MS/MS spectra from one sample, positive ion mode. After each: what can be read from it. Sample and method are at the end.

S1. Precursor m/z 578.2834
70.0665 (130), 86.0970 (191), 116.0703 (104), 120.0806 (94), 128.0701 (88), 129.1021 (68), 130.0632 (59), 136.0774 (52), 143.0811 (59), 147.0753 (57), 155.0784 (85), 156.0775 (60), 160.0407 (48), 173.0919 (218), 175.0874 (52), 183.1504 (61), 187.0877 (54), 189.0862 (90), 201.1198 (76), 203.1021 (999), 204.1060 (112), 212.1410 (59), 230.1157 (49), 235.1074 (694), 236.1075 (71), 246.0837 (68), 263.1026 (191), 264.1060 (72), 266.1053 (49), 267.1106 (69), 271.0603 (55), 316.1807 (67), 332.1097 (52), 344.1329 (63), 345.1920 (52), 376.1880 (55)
Ion C27H40N5O9+, likely [M+H]+ of C27H39N5O9; structure open. RT 3.5 min.
Annotated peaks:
  m/z 376.1880 C19H26N3O5+
  m/z 332.1097 C12H18N3O8+
  m/z 316.1807 C21H22N3+
  m/z 271.0603 C15H11O5+
  m/z 263.1026 C13H15N2O4+
  m/z 246.0837 C7H12N5O5+
  m/z 236.1075 C16H14NO+
  m/z 235.1074 C12H15N2O3+
  m/z 203.1021 C8H15N2O4+
  m/z 189.0862 C7H13N2O4+
  m/z 187.0877 C11H11N2O+
  m/z 175.0874 C10H11N2O+
  m/z 173.0919 C7H13N2O3+
  m/z 156.0775 C6H10N3O2+
  m/z 143.0811 C6H11N2O2+
  m/z 129.1021 C6H13N2O+
  m/z 128.0701 C6H10NO2+
  m/z 120.0806 C8H10N+
  m/z 116.0703 C5H10NO2+
  m/z 86.0970 C5H12N+
Ranked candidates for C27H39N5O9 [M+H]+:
  CC(C)CC(NC(=O)C(Cc1ccccc1)NC(=O)C(N)CC(=O)O)C(=O)N1CCCC1C(=O)NC(CO)C(=O)O (in silico) 0.11
  CCC(C)C(NC(=O)C(Cc1ccccc1)NC(=O)C(N)CC(=O)O)C(=O)N1CCCC1C(=O)NC(CO)C(=O)O (in silico) 0.07
  not listed 0.82

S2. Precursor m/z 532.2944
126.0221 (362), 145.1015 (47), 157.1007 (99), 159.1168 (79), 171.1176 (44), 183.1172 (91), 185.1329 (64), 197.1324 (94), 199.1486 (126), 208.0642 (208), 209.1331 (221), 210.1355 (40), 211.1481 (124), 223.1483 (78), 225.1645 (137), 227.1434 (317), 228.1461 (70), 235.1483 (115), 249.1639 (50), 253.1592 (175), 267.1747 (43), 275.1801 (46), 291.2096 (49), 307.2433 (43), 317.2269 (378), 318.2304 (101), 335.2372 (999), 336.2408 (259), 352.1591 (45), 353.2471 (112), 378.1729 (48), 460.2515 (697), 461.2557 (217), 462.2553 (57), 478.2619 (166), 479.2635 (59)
Ion C26H46NO8S+, likely [M+H]+ of C26H45NO8S; structure open. Likely class: Steroids and steroid derivatives. RT 3.8 min.
Annotated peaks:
  m/z 478.2619 C26H40NO5S+ loss of 3 H2O
  m/z 460.2515 C26H38NO4S+ loss of H8O4
  m/z 353.2471 C24H33O2+ loss of C2H13NO6S
  m/z 335.2372 C24H31O+ loss of C2H15NO7S
  m/z 317.2269 C24H29+
  m/z 307.2433 C23H31+
  m/z 291.2096 C22H27+
  m/z 275.1801 C21H23+
  m/z 267.1747 C19H23O+
  m/z 253.1592 C18H21O+
  m/z 249.1639 C19H21+
  m/z 235.1483 C18H19+
  m/z 227.1434 C16H19O+
  m/z 225.1645 C17H21+
  m/z 223.1483 C17H19+
  m/z 211.1481 C16H19+
  m/z 209.1331 C16H17+
  m/z 208.0642 C7H14NO4S+
  m/z 199.1486 C15H19+
  m/z 197.1324 C15H17+
  m/z 185.1329 C14H17+
  m/z 183.1172 C14H15+
  m/z 171.1176 C13H15+
  m/z 159.1168 C12H15+
  m/z 157.1007 C12H13+
  m/z 145.1015 C11H13+
  m/z 126.0221 C2H8NO3S+
Ranked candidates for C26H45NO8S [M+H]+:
  CC(CCC(=O)NCCS(=O)(=O)O)C1CCC2(O)C3C(O)CC4CC(O)CC(O)C4(C)C3CCC12C 0.04
  CC(CCC(=O)NCCS(=O)(=O)O)C1CCC2C3C(O)C(O)C4CC(O)CCC4(C)C3CC(O)C12C (in silico) 0.03
  CC(CCC(=O)NCCS(=O)(=O)O)C1CCC2C3C(O)CC4CC(O)CC(O)C4(C)C3CC(O)C12C (in silico) 0.03
  not listed 0.90

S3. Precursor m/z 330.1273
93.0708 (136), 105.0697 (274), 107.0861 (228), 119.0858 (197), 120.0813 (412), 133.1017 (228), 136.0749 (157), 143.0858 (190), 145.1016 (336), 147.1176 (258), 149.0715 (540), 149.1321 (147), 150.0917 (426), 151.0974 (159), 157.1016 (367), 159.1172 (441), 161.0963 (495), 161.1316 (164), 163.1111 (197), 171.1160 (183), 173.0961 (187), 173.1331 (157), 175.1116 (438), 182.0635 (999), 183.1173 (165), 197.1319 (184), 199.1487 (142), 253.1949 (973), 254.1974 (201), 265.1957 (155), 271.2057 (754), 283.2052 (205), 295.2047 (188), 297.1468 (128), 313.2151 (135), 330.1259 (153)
[M+H]+ of C17H19N3O2S: Ufiprazole, COc1ccc2nc(SCc3ncc(C)c(OC)c3C)[nH]c2c1, or an isomer much like it. RT 3.9 min.
Annotated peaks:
  m/z 330.1259 C17H20N3O2S+ (precursor)
  m/z 297.1468 C17H19N3O2+•
  m/z 199.1487 C15H19+ loss of C2HN3O2S
  m/z 197.1319 C15H17+ loss of C2H3N3O2S
  m/z 183.1173 C14H15+ loss of C3H5N3O2S
  m/z 182.0635 C9H12NOS+ loss of C8H8N2O
  m/z 175.1116 C12H15O+ loss of C5H5N3OS
  m/z 173.1331 C13H17+ loss of C4H3N3O2S
  m/z 173.0961 C12H13O+ loss of C5H7N3OS
  m/z 171.1160 C13H15+ loss of C4H5N3O2S
  m/z 163.1111 C11H15O+ loss of C6H5N3OS
  m/z 161.1316 C12H17+ loss of C5H3N3O2S
  m/z 161.0963 C11H13O+ loss of C6H7N3OS
  m/z 159.1172 C12H15+ loss of C5H5N3O2S
  m/z 157.1016 C12H13+ loss of C5H7N3O2S
  m/z 150.0917 C9H12NO+ loss of C8H8N2OS
  m/z 149.1321 C11H17+ loss of C6H3N3O2S
  m/z 149.0715 C8H9N2O+ loss of C9H11NOS
  m/z 147.1176 C11H15+ loss of C6H5N3O2S
  m/z 145.1016 C11H13+ loss of C6H7N3O2S
  m/z 143.0858 C11H11+ loss of C6H9N3O2S
  m/z 136.0749 C8H10NO+ loss of C9H10N2OS
  m/z 133.1017 C10H13+ loss of C7H7N3O2S
  m/z 120.0813 C8H10N+
  m/z 119.0858 C9H11+
  m/z 107.0861 C8H11+
  m/z 105.0697 C8H9+
  m/z 93.0708 C7H9+
Ranked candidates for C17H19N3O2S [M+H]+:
  Ufiprazole, COc1ccc2nc(SCc3ncc(C)c(OC)c3C)[nH]c2c1 0.50
  not listed 0.50

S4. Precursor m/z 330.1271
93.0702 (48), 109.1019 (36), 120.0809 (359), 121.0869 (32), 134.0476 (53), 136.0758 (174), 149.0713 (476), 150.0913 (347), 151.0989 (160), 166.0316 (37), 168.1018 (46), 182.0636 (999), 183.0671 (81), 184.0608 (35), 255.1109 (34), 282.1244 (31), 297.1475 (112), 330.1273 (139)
[M+H]+ of Ufiprazole (C17H19N3O2S); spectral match. COc1ccc2nc(SCc3ncc(C)c(OC)c3C)[nH]c2c1. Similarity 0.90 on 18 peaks. RT 4.0 min.
Annotated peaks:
  m/z 330.1273 C17H20N3O2S+ (precursor)
  m/z 297.1475 C17H19N3O2+•
  m/z 282.1244 C16H16N3O2+ loss of CH4S
  m/z 182.0636 C9H12NOS+ from *SCc1ncc(C)c(OC)c1C
  m/z 168.1018 C9H14NO2+ loss of C8H6N2S
  m/z 166.0316 C8H8NOS+ loss of C9H12N2O
  m/z 151.0989 C9H13NO+•
  m/z 150.0913 C9H12NO+ from *Cc1ncc(C)c(OC)c1C
  m/z 149.0713 C8H9N2O+ from *c1nc2ccc(OC)cc2[nH]1
  m/z 136.0758 C8H10NO+ from *c1ncc(C)c(OC)c1C
  m/z 120.0809 C8H10N+
  m/z 93.0702 C7H9+

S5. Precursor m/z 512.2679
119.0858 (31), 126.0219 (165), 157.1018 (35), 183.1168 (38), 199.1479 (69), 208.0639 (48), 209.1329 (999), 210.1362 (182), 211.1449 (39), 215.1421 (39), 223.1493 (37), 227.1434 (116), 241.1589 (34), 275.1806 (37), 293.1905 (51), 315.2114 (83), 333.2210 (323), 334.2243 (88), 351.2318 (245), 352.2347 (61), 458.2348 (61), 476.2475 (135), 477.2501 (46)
Level 3: related to the [M+H-H2O]+ ion of Taurocholic acid, CC(CCC(=O)NCCS(=O)(=O)O)C1CCC2C3C(O)CC4CC(O)CCC4(C)C3CC(O)C12C, with +O -H2 (+13.9793 Da). That gives C26H42NO7S+. The formula is firmer than the structure. RT 4.1 min.
Annotated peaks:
  m/z 476.2475 C26H38NO5S+ loss of 2 H2O
  m/z 351.2318 C24H31O2+ loss of C2H11NO5S
  m/z 333.2210 C24H29O+ loss of C2H13NO6S
  m/z 241.1589 C17H21O+
  m/z 227.1434 C16H19O+
  m/z 223.1493 C17H19+
  m/z 215.1421 C15H19O+
  m/z 209.1329 C16H17+
  m/z 208.0639 C7H14NO4S+
  m/z 199.1479 C15H19+
  m/z 183.1168 C14H15+
  m/z 157.1018 C12H13+
  m/z 126.0219 C2H8NO3S+
  m/z 119.0858 C9H11+

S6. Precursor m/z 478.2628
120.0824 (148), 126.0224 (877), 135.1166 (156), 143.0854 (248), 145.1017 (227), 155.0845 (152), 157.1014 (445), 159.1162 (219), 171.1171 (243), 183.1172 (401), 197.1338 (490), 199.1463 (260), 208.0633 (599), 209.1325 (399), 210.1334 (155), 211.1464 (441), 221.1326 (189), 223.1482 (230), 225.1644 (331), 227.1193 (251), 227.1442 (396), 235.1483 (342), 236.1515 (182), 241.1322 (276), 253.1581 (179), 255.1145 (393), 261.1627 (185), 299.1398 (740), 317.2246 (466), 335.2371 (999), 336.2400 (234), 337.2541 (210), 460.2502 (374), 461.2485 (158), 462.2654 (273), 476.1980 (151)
Ion formula C26H40NO5S+; adduct and structure open. Likely class: Steroids and steroid derivatives. RT 4.1 min.
Annotated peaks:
  m/z 460.2502 C26H38NO4S+ loss of H2O
  m/z 337.2541 C24H33O+ loss of C2H7NO4S
  m/z 335.2371 C24H31O+ loss of C2H9NO4S
  m/z 261.1627 C20H21+
  m/z 253.1581 C18H21O+
  m/z 241.1322 C12H19NO4+•
  m/z 235.1483 C18H19+
  m/z 227.1442 C16H19O+
  m/z 225.1644 C17H21+
  m/z 223.1482 C17H19+
  m/z 221.1326 C17H17+
  m/z 209.1325 C16H17+
  m/z 208.0633 C7H14NO4S+
  m/z 183.1172 C14H15+
  m/z 171.1171 C13H15+
  m/z 159.1162 C12H15+
  m/z 157.1014 C12H13+
  m/z 145.1017 C11H13+
  m/z 143.0854 C11H11+
  m/z 135.1166 C10H15+
  m/z 126.0224 C2H8NO3S+

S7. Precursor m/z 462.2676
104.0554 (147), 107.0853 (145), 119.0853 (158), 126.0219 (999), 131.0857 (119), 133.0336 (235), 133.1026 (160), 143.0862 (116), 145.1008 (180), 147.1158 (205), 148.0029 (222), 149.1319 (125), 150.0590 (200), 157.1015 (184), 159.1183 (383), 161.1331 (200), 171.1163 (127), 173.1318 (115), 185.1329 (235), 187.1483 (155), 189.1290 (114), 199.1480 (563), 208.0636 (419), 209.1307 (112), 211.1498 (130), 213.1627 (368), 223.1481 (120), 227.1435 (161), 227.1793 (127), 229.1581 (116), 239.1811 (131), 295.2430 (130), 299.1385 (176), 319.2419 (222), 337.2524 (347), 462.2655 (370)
Level 3: related to the [M+H-2H2O]+ ion of Taurodeoxycholic acid, CC(CCC(=O)NCCS(=O)(=O)O)C1CCC2C3CCC4CC(O)CCC4(C)C3CC(O)C12C, with -H2 (-2.0157 Da). Ion formula C26H40NO4S+. The formula is firmer than the structure. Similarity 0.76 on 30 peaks. May be an in-source fragment of S6. RT 4.2 min.
Annotated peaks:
  m/z 462.2655 C26H40NO4S+ (precursor)
  m/z 337.2524 C24H33O+ loss of C2H7NO3S
  m/z 319.2419 C24H31+ loss of C2H9NO4S
  m/z 229.1581 C16H21O+
  m/z 227.1793 C17H23+
  m/z 227.1435 C16H19O+
  m/z 223.1481 C17H19+
  m/z 208.0636 C7H14NO4S+
  m/z 199.1480 C15H19+
  m/z 187.1483 C14H19+
  m/z 185.1329 C14H17+
  m/z 173.1318 C13H17+
  m/z 171.1163 C13H15+
  m/z 161.1331 C12H17+
  m/z 157.1015 C12H13+
  m/z 149.1319 C11H17+
  m/z 145.1008 C11H13+
  m/z 143.0862 C11H11+
  m/z 131.0857 C10H11+
  m/z 126.0219 C2H8NO3S+
  m/z 119.0853 C9H11+
  m/z 107.0853 C8H11+

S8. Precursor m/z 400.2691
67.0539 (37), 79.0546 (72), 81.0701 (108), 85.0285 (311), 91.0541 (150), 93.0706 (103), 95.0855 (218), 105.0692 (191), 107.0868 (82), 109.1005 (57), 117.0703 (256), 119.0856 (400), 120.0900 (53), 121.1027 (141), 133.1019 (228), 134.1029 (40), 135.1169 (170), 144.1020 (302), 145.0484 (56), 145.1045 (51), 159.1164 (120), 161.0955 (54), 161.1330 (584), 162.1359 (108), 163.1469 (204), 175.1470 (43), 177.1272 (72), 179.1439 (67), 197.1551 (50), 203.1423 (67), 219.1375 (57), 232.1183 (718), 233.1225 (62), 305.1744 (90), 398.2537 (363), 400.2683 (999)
Lipid: CAR 14:2;O2 (C21H37NO6, [M+H]+). RT 4.3 min.
Annotated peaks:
  m/z 400.2683 C21H38NO6+ (precursor)
  m/z 305.1744 C18H25O4+ loss of C3H13NO2
  m/z 232.1183 C10H18NO5+ loss of C11H20O
  m/z 219.1375 C14H19O2+ loss of C7H19NO4
  m/z 203.1423 C14H19O+ loss of C7H19NO5
  m/z 179.1439 C12H19O+
  m/z 177.1272 C12H17O+
  m/z 161.1330 C12H17+
  m/z 161.0955 C11H13O+
  m/z 159.1164 C12H15+
  m/z 144.1020 C7H14NO2+
  m/z 135.1169 C10H15+
  m/z 133.1019 C10H13+
  m/z 119.0856 C9H11+
  m/z 117.0703 C9H9+
  m/z 109.1005 C8H13+
  m/z 105.0692 C8H9+
  m/z 95.0855 C7H11+
  m/z 93.0706 C7H9+
  m/z 91.0541 C7H7+
  m/z 85.0285 C4H5O2+
  m/z 81.0701 C6H9+
  m/z 79.0546 C6H7+
  m/z 67.0539 C5H7+

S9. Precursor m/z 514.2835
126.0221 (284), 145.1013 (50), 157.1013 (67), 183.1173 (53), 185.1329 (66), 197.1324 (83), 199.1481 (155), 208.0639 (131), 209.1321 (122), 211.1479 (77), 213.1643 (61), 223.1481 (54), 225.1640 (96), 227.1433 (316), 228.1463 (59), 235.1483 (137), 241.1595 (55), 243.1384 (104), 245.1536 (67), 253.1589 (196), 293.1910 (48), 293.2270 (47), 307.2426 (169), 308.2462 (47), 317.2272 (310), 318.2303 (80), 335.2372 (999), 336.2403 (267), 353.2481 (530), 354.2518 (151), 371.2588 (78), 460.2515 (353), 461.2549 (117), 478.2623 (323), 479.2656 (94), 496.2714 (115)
Ion formula C26H44NO7S+; adduct and structure open. RT 4.3 min.
Annotated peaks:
  m/z 496.2714 C26H42NO6S+ loss of H2O
  m/z 478.2623 C26H40NO5S+ loss of 2 H2O
  m/z 460.2515 C26H38NO4S+ loss of 3 H2O
  m/z 371.2588 C24H35O3+ loss of C2H9NO4S
  m/z 353.2481 C24H33O2+ loss of C2H11NO5S
  m/z 335.2372 C24H31O+ loss of C2H13NO6S
  m/z 317.2272 C24H29+ loss of C2H15NO7S
  m/z 307.2426 C23H31+
  m/z 253.1589 C18H21O+
  m/z 245.1536 C16H21O2+
  m/z 243.1384 C16H19O2+
  m/z 241.1595 C17H21O+
  m/z 235.1483 C18H19+
  m/z 227.1433 C16H19O+
  m/z 225.1640 C17H21+
  m/z 223.1481 C17H19+
  m/z 213.1643 C16H21+
  m/z 211.1479 C16H19+
  m/z 209.1321 C16H17+
  m/z 208.0639 C7H14NO4S+
  m/z 199.1481 C15H19+
  m/z 197.1324 C15H17+
  m/z 185.1329 C14H17+
  m/z 183.1173 C14H15+
  m/z 157.1013 C12H13+
  m/z 145.1013 C11H13+
  m/z 126.0221 C2H8NO3S+

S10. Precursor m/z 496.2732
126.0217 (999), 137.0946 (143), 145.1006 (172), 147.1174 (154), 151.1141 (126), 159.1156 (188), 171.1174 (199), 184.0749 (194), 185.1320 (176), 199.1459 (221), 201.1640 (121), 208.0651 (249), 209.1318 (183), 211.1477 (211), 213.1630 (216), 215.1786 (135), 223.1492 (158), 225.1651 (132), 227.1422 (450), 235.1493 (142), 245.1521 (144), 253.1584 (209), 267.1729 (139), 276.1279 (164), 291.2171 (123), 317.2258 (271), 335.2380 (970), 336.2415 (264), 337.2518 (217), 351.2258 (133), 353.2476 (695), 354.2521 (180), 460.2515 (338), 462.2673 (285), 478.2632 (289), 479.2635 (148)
Ion formula C26H42NO6S+; adduct and structure open. Likely class: Steroids and steroid derivatives. RT 4.3 min.
Annotated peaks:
  m/z 478.2632 C26H40NO5S+ loss of H2O
  m/z 460.2515 C26H38NO4S+ loss of 2 H2O
  m/z 353.2476 C24H33O2+ loss of C2H9NO4S
  m/z 337.2518 C24H33O+ loss of C2H9NO5S
  m/z 335.2380 C24H31O+ loss of C2H11NO5S
  m/z 317.2258 C24H29+ loss of C2H13NO6S
  m/z 291.2171 C15H31O5+
  m/z 276.1279 C12H22NO4S+
  m/z 253.1584 C18H21O+
  m/z 235.1493 C18H19+
  m/z 227.1422 C16H19O+
  m/z 223.1492 C17H19+
  m/z 215.1786 C16H23+
  m/z 213.1630 C16H21+
  m/z 211.1477 C16H19+
  m/z 209.1318 C16H17+
  m/z 201.1640 C15H21+
  m/z 185.1320 C14H17+
  m/z 184.0749 C12H10NO+
  m/z 171.1174 C13H15+
  m/z 147.1174 C11H15+
  m/z 145.1006 C11H13+
  m/z 126.0217 C2H8NO3S+

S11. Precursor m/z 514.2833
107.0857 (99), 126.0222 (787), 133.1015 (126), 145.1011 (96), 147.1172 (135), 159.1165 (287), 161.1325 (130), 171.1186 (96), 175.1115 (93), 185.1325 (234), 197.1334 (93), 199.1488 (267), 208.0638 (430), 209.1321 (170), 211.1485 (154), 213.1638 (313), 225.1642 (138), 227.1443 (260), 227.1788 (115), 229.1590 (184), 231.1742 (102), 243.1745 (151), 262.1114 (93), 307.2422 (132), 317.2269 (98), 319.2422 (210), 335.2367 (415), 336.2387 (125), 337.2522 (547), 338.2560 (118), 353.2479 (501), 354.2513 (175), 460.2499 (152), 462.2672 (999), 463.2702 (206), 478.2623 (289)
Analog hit: (((3a,7a,14a)-3,7,14-trihydroxy-24-oxocholan-24-yl)amino)ethanesulfonic acid | CC(CCC(=O)NCCS(=O)(=O)O)C1CCC2(O)C3C(O)CC4CC(O)CCC4(C)C3CCC12C | [M+H-2H2O]+ | delta +34.0055 | +H2O2. Ion formula C26H44NO7S+. Probably two hydroxyls across a double bond; the site is not known. The scaffold is a hypothesis. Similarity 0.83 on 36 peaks. RT 4.3 min.
Annotated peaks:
  m/z 353.2479 C24H33O2+ loss of C2H11NO5S
  m/z 337.2522 C24H33O+ loss of C2H11NO6S
  m/z 319.2422 C24H31+ loss of C2H13NO7S
  m/z 262.1114 C11H20NO4S+
  m/z 231.1742 C16H23O+
  m/z 229.1590 C16H21O+
  m/z 227.1788 C17H23+
  m/z 227.1443 C16H19O+
  m/z 225.1642 C17H21+
  m/z 213.1638 C16H21+
  m/z 211.1485 C16H19+
  m/z 209.1321 C16H17+
  m/z 208.0638 C7H14NO4S+
  m/z 199.1488 C15H19+
  m/z 197.1334 C15H17+
  m/z 185.1325 C14H17+
  m/z 175.1115 C12H15O+
  m/z 161.1325 C12H17+
  m/z 159.1165 C12H15+
  m/z 147.1172 C11H15+
  m/z 145.1011 C11H13+
  m/z 133.1015 C10H13+
  m/z 126.0222 C2H8NO3S+

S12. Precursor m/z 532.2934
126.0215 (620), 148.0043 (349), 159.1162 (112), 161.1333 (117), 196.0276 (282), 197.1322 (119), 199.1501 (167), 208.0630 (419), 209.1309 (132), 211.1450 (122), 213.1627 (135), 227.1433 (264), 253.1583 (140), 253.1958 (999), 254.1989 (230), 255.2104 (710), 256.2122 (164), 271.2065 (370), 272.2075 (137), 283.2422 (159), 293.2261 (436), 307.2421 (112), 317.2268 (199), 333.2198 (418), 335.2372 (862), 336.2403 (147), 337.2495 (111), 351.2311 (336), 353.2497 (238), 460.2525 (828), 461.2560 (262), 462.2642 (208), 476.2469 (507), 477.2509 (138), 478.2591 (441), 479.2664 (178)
Ion C26H46NO8S+, likely [M+H]+ of C26H45NO8S; structure open. RT 4.4 min.
Annotated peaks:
  m/z 479.2664 C23H43O8S+ loss of C3H3N
  m/z 460.2525 C26H38NO4S+ loss of H8O4
  m/z 353.2497 C21H37O2S+ loss of C5H9NO6
  m/z 351.2311 C24H31O2+ loss of C2H15NO6S
  m/z 335.2372 C24H31O+ loss of C2H15NO7S
  m/z 317.2268 C24H29+
  m/z 307.2421 C23H31+
  m/z 283.2422 C21H31+
  m/z 271.2065 C19H27O+
  m/z 255.2104 C19H27+
  m/z 253.1958 C19H25+
  m/z 253.1583 C18H21O+
  m/z 227.1433 C16H19O+
  m/z 208.0630 C7H14NO4S+
  m/z 197.1322 C15H17+
  m/z 196.0276 C5H10NO5S+
  m/z 161.1333 C12H17+
  m/z 159.1162 C12H15+
  m/z 126.0215 C2H8NO3S+

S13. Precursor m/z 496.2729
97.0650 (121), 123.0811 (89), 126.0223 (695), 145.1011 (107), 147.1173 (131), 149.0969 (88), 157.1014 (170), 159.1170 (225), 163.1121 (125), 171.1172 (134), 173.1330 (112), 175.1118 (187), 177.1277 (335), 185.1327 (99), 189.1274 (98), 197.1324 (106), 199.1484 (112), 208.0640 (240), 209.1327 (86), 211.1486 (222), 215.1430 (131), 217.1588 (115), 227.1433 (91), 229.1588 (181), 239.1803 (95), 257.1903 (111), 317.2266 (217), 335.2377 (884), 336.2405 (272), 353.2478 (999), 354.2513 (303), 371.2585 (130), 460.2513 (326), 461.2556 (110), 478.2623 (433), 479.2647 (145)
Ion formula C26H42NO6S+; adduct and structure open. RT 4.4 min.
Annotated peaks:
  m/z 478.2623 C26H40NO5S+ loss of H2O
  m/z 460.2513 C26H38NO4S+ loss of 2 H2O
  m/z 371.2585 C24H35O3+ loss of C2H7NO3S
  m/z 353.2478 C24H33O2+ loss of C2H9NO4S
  m/z 335.2377 C24H31O+ loss of C2H11NO5S
  m/z 317.2266 C24H29+ loss of C2H13NO6S
  m/z 257.1903 C18H25O+
  m/z 239.1803 C18H23+
  m/z 229.1588 C16H21O+
  m/z 227.1433 C16H19O+
  m/z 217.1588 C15H21O+
  m/z 215.1430 C15H19O+
  m/z 211.1486 C16H19+
  m/z 209.1327 C16H17+
  m/z 208.0640 C7H14NO4S+
  m/z 199.1484 C15H19+
  m/z 197.1324 C15H17+
  m/z 189.1274 C13H17O+
  m/z 185.1327 C14H17+
  m/z 177.1277 C12H17O+
  m/z 175.1118 C12H15O+
  m/z 173.1330 C13H17+
  m/z 171.1172 C13H15+
  m/z 163.1121 C11H15O+
  m/z 159.1170 C12H15+
  m/z 157.1014 C12H13+
  m/z 149.0969 C10H13O+
  m/z 147.1173 C11H15+
  m/z 145.1011 C11H13+
  m/z 126.0223 C2H8NO3S+
  m/z 123.0811 C8H11O+
  m/z 97.0650 C6H9O+

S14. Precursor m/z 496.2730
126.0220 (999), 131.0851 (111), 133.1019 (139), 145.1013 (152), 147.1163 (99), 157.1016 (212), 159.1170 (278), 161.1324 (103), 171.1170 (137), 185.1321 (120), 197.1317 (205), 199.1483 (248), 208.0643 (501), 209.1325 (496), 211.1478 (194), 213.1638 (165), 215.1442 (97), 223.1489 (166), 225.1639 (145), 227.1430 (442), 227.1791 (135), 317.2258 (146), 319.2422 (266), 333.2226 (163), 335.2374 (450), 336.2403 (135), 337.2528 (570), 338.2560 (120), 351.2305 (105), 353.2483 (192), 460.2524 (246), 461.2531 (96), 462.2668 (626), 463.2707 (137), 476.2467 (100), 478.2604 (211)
Ion formula C26H42NO6S+; adduct and structure open. RT 4.4 min.
Annotated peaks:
  m/z 478.2604 C26H40NO5S+ loss of H2O
  m/z 460.2524 C26H38NO4S+ loss of 2 H2O
  m/z 353.2483 C24H33O2+ loss of C2H9NO4S
  m/z 351.2305 C24H31O2+ loss of C2H11NO4S
  m/z 337.2528 C24H33O+ loss of C2H9NO5S
  m/z 335.2374 C24H31O+ loss of C2H11NO5S
  m/z 333.2226 C24H29O+ loss of C2H13NO5S
  m/z 319.2422 C24H31+ loss of C2H11NO6S
  m/z 317.2258 C24H29+ loss of C2H13NO6S
  m/z 227.1791 C17H23+
  m/z 227.1430 C16H19O+
  m/z 225.1639 C17H21+
  m/z 223.1489 C17H19+
  m/z 215.1442 C15H19O+
  m/z 213.1638 C16H21+
  m/z 211.1478 C16H19+
  m/z 209.1325 C16H17+
  m/z 208.0643 C7H14NO4S+
  m/z 199.1483 C15H19+
  m/z 197.1317 C15H17+
  m/z 185.1321 C14H17+
  m/z 171.1170 C13H15+
  m/z 161.1324 C12H17+
  m/z 159.1170 C12H15+
  m/z 157.1016 C12H13+
  m/z 147.1163 C11H15+
  m/z 145.1013 C11H13+
  m/z 133.1019 C10H13+
  m/z 131.0851 C10H11+
  m/z 126.0220 C2H8NO3S+

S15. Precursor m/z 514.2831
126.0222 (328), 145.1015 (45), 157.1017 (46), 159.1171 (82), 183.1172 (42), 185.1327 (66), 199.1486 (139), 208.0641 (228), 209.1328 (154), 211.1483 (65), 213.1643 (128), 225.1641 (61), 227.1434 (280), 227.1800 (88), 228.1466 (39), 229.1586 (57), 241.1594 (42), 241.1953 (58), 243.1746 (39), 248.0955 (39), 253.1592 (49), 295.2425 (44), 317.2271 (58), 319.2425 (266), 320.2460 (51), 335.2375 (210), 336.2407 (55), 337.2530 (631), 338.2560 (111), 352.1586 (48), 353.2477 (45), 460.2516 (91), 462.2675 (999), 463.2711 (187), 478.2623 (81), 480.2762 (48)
Level 3: related to the [M+H-H2O]+ ion of Taurocholic acid, CC(CCC(=O)NCCS(=O)(=O)O)C1CCC2C3C(O)CC4CC(O)CCC4(C)C3CC(O)C12C, with +O (+15.9949 Da). That gives C26H44NO7S+. Likely change: an extra oxygen (hydroxylated or oxidized form). The link is tentative. RT 4.4 min.
Annotated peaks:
  m/z 478.2623 C26H40NO5S+ loss of 2 H2O
  m/z 353.2477 C24H33O2+ loss of C2H11NO5S
  m/z 352.1586 C18H26NO4S+ loss of C8H18O3
  m/z 337.2530 C24H33O+ loss of C2H11NO6S
  m/z 335.2375 C24H31O+ loss of C2H13NO6S
  m/z 319.2425 C24H31+ loss of C2H13NO7S
  m/z 295.2425 C22H31+
  m/z 253.1592 C18H21O+
  m/z 248.0955 C10H18NO4S+
  m/z 243.1746 C17H23O+
  m/z 241.1953 C18H25+
  m/z 241.1594 C17H21O+
  m/z 229.1586 C16H21O+
  m/z 227.1800 C17H23+
  m/z 227.1434 C16H19O+
  m/z 225.1641 C17H21+
  m/z 213.1643 C16H21+
  m/z 211.1483 C16H19+
  m/z 209.1328 C16H17+
  m/z 208.0641 C7H14NO4S+
  m/z 199.1486 C15H19+
  m/z 185.1327 C14H17+
  m/z 183.1172 C14H15+
  m/z 159.1171 C12H15+
  m/z 157.1017 C12H13+
  m/z 145.1015 C11H13+
  m/z 126.0222 C2H8NO3S+

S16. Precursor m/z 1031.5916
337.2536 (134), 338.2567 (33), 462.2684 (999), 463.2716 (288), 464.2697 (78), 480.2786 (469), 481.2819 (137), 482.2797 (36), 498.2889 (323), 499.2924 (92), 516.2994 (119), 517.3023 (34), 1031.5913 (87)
Ion formula C52H91N2O14S2+; adduct and structure open. Likely class: Steroids and steroid derivatives. RT 4.5 min.
Annotated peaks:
  m/z 1031.5913 C52H91N2O14S2+ (precursor)
  m/z 464.2697 C22H42NO7S+

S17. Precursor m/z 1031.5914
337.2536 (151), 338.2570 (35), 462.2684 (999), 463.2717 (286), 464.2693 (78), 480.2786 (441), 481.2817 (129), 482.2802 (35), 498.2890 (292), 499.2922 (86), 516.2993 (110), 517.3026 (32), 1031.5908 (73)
Ion formula C52H91N2O14S2+; adduct and structure open. RT 4.6 min.
Annotated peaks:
  m/z 1031.5908 C52H91N2O14S2+ (precursor)
  m/z 464.2693 C22H42NO7S+

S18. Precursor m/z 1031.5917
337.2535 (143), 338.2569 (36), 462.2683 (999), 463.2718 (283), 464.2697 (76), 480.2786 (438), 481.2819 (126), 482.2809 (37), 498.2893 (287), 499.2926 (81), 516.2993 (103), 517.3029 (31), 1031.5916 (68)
Ion formula C52H91N2O14S2+; adduct and structure open. RT 4.6 min.
Annotated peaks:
  m/z 1031.5916 C52H91N2O14S2+ (precursor)
  m/z 464.2697 C22H42NO7S+

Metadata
Sample origin: Acinonyx jubatus
Acquired on: maXis
Sample metadata: method: C18 positive ESI maXis; treatment: original diet (Special Beef); health: healthy; material: feces
Data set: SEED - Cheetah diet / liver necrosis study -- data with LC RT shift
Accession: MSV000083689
